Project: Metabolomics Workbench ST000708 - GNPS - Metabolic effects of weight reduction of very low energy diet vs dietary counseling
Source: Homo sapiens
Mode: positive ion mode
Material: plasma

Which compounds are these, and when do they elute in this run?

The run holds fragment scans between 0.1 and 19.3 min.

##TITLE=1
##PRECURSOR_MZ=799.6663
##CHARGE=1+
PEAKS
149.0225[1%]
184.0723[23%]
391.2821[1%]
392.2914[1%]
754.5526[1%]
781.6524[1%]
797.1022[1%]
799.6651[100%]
Fragments are those of a sphingomyelin. Mass fits SM 41:2;O2, C46H91N2O6P, as [M+H]+. Only the total of carbons and double bonds is known. Elutes at 7.4 min.
Peaks: m/z 799.6651 precursor | m/z 392.2914 C20H43NO4P+ | m/z 184.0723 C5H15NO4P+

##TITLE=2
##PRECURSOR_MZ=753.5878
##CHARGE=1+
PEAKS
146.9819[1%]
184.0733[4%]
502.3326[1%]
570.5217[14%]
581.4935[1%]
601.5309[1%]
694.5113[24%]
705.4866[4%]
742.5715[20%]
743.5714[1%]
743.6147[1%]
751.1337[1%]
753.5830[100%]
Lipid SM 36:1;O2 (C41H83N2O6P, [M+Na]+); chains and positions are not fixed. Elutes at 6.5 min.
Peaks: m/z 753.5830 precursor | m/z 694.5113 C38H74NNaO6P+ (C3H9N lost)

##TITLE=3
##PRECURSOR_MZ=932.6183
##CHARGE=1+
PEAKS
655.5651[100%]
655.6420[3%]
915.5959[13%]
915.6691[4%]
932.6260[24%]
[M+NH4]+ of PI 40:4, C49H87O13P (rule-based lipid annotation). Elutes at 6.4 min.
Peaks: m/z 932.6260 precursor | m/z 915.5959 C49H88O13P+ (NH3 lost) | m/z 655.5651 C43H75O4+

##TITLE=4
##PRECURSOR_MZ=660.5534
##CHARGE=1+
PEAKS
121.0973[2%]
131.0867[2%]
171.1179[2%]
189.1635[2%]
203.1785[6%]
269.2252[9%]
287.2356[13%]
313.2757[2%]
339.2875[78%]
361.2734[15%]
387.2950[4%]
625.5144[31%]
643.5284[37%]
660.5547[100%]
Ion C41H74NO5+, likely [M+NH4]+ of C41H70O5; structure open. Class: Glycerolipids. Elutes at 7.7 min.
Peaks: m/z 660.5547 precursor | m/z 643.5284 C41H71O5+ (NH3 lost) | m/z 361.2734 C23H37O3+ | m/z 339.2875 C21H39O3+ | m/z 287.2356 C20H31O+ | m/z 269.2252 C20H29+ | m/z 203.1785 C15H23+

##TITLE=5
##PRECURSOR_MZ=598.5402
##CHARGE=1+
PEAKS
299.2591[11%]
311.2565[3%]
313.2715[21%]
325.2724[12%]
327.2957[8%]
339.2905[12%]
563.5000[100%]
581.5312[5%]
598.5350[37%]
diacylglycerol; DG 33:1; C36H68O5; [M+NH4]+. Sum composition; the individual chains are not resolved. Elutes at 7.8 min.
Peaks: m/z 598.5350 precursor | m/z 563.5000 C36H67O4+ (H2O + NH3 lost) | m/z 339.2905 C21H39O3+ | m/z 325.2724 C20H37O3+ | m/z 313.2715 C19H37O3+ | m/z 299.2591 C21H33N+•

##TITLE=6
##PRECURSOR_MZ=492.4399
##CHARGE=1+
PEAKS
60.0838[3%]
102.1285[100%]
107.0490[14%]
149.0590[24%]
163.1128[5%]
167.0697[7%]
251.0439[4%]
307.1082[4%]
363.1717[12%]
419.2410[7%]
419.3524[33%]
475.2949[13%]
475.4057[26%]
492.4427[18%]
Composition C31H58NO3+; not identified further. Another ion of the same compound would help confirm this. Elutes at 8.3 min.
Peaks: m/z 492.4427 precursor | m/z 419.3524 C27H47O3+ (C4H11N lost) | m/z 167.0697 C9H11O3+ | m/z 149.0590 C9H9O2+ | m/z 107.0490 C7H7O+

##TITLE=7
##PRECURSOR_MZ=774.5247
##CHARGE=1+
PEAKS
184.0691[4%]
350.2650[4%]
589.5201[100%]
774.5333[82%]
Fragments are those of a phosphatidylserine. Mass fits PS 35:2, C41H76NO10P, as [M+H]+. Elutes at 5.7 min.
Peaks: m/z 774.5333 precursor | m/z 589.5201 C38H69O4+

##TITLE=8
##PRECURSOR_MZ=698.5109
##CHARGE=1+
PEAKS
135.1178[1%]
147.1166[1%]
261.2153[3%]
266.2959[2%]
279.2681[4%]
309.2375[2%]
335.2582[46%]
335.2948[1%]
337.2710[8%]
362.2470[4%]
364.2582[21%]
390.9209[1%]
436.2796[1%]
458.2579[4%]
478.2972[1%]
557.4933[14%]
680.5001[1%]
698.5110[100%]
Composition C39H73NO7P+; not identified further. Class: Glycerophospholipids. Elutes at 6.3 min.
Peaks: m/z 698.5110 precursor | m/z 557.4933 C37H65O3+ | m/z 364.2582 C22H36O4+• | m/z 362.2470 C25H32NO+ | m/z 335.2582 C21H35O3+ | m/z 279.2681 C19H35O+

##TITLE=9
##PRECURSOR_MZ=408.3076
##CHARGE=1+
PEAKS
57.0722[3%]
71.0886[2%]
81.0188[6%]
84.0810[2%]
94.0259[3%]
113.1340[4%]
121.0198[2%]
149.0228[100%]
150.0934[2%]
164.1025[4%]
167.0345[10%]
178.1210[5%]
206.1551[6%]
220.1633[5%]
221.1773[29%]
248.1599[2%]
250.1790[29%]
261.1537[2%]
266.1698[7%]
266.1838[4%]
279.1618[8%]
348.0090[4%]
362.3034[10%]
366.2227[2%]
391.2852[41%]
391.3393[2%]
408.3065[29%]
Composition C24H42NO4+; not identified further. Class: Benzene and substituted derivatives. Elutes at 3.3 min.
Peaks: m/z 408.3065 precursor | m/z 391.2852 C24H39O4+ (NH3 lost) | m/z 362.3034 C23H40NO2+ (CH2O2 lost) | m/z 250.1790 C15H24NO2+ | m/z 221.1773 C14H23NO+• | m/z 167.0345 C8H7O4+ | m/z 149.0228 C8H5O3+ | m/z 81.0188 CH5O4+

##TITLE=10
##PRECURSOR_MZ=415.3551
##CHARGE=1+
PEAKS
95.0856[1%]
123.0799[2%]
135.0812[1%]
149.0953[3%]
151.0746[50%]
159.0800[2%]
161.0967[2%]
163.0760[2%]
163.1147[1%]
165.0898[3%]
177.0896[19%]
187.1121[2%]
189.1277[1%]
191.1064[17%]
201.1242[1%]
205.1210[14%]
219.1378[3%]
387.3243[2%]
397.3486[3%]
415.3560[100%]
Composition C28H47O2+; not identified further. Elutes at 6.6 min.
Peaks: m/z 415.3560 precursor | m/z 219.1378 C14H19O2+ | m/z 205.1210 C13H17O2+ | m/z 191.1064 C12H15O2+ | m/z 165.0898 C10H13O2+ | m/z 163.0760 C10H11O2+ | m/z 151.0746 C9H11O2+ | m/z 149.0953 C10H13O+ | m/z 123.0799 C8H11O+
Possible structures for C28H46O2 [M+H]+ (probability): CC(C)=CCCC(C)CCCC(C)CCCC1(C)CCc2cc(O)c(C)c(C)c2O1 10% | CC(C)=CCCC(C)CCCC(C)CCCC1(C)CCc2c(C)c(O)cc(C)c2O1 7% | none of these 83%

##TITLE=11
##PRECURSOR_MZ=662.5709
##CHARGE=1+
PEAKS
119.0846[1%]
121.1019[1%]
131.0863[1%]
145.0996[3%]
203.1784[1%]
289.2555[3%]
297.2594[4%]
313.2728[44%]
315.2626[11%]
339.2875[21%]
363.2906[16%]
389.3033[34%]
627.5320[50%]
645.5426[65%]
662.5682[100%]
Composition C41H76NO5+; not identified further. Class: Glycerolipids. Elutes at 7.9 min.
Peaks: m/z 662.5682 precursor | m/z 645.5426 C41H73O5+ (NH3 lost) | m/z 627.5320 C41H71O4+ (H2O + NH3 lost) | m/z 389.3033 C25H41O3+ | m/z 363.2906 C26H37N+• | m/z 339.2875 C21H39O3+ | m/z 313.2728 C19H37O3+

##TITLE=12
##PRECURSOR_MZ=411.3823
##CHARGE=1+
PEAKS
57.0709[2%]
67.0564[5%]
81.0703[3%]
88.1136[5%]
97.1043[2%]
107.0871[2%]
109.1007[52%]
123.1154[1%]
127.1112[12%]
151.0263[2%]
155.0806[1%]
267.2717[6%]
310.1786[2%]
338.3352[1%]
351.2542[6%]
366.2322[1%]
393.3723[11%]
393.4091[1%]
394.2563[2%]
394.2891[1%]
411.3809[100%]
Composition C26H51O3+; not identified further. Another ion of the same compound would help confirm this. Elutes at 4.6 min.
Peaks: m/z 411.3809 precursor | m/z 393.3723 C26H49O2+ (H2O lost) | m/z 127.1112 C8H15O+ | m/z 109.1007 C8H13+ | m/z 81.0703 C6H9+

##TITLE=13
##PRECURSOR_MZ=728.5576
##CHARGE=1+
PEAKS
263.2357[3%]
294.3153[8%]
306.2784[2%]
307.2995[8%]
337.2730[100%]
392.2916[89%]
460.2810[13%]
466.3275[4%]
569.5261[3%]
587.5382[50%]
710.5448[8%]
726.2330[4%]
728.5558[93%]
Composition C41H79NO7P+; not identified further. Elutes at 7.3 min.
Peaks: m/z 728.5558 precursor | m/z 710.5448 C41H77NO6P+ (H2O lost) | m/z 587.5382 C39H71O3+ | m/z 460.2810 C23H43NO6P+ | m/z 392.2916 C20H43NO4P+ | m/z 337.2730 C21H37O3+ | m/z 307.2995 C21H39O+ | m/z 294.3153 C20H40N+

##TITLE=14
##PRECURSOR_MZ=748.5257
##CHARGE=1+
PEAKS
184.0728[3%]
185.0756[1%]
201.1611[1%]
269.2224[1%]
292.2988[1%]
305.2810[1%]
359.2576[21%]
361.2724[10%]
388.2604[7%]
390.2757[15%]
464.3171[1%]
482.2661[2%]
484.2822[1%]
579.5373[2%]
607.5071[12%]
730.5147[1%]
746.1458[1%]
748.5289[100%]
Composition C43H75NO7P+; not identified further. Class: Glycerophospholipids. Elutes at 6.3 min.
Peaks: m/z 748.5289 precursor | m/z 730.5147 C43H73NO6P+ (H2O lost) | m/z 607.5071 C41H67O3+ | m/z 484.2822 C25H43NO6P+ | m/z 482.2661 C25H41NO6P+ | m/z 390.2757 C20H41NO4P+ | m/z 388.2604 C20H39NO4P+ | m/z 361.2724 C23H37O3+ | m/z 359.2576 C23H35O3+ | m/z 184.0728 C5H15NO4P+

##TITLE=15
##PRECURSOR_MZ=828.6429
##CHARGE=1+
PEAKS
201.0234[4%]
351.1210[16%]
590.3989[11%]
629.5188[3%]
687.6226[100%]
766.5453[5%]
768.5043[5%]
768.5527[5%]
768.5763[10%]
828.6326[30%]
Lipid: PE 42:2 (C47H90NO8P, [M+H]+). Only the total of carbons and double bonds is known. Elutes at 8.5 min.

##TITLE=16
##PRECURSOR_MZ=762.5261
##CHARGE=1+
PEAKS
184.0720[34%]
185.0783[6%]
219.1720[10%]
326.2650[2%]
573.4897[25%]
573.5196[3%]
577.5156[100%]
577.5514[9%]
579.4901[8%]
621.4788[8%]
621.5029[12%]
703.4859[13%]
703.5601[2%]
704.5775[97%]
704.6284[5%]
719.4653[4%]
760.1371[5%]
Composition C40H77NO10P+; not identified further. Class: Glycerophospholipids. Elutes at 5.8 min.
Peaks: m/z 703.4859 C38H72O9P+ (C2H5NO lost) | m/z 579.4901 C36H68O3P+ | m/z 577.5514 C38H73O3+ | m/z 577.5156 C37H69O4+ | m/z 184.0720 C5H15NO4P+

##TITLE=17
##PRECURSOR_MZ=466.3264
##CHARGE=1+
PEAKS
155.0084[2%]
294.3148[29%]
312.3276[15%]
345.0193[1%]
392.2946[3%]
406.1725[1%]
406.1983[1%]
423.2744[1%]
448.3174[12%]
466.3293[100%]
[M+H]+ of LPE O-18:1, C23H48NO6P; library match, given at the level the spectrum supports. Elutes at 2.8 min.
Peaks: m/z 466.3293 precursor | m/z 294.3148 C20H40N+

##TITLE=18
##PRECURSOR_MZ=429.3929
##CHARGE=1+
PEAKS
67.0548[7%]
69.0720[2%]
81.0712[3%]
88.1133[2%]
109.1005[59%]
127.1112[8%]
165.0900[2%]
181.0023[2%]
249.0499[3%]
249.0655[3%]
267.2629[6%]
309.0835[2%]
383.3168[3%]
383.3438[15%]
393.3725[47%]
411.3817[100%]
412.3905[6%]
Ion C26H53O4+, likely [M+H]+ of C26H52O4; structure open. Elutes at 4.6 min.
Peaks: m/z 411.3817 C26H51O3+ (H2O lost) | m/z 393.3725 C26H49O2+ (2 H2O lost) | m/z 127.1112 C8H15O+ | m/z 109.1005 C8H13+ | m/z 67.0548 C5H7+
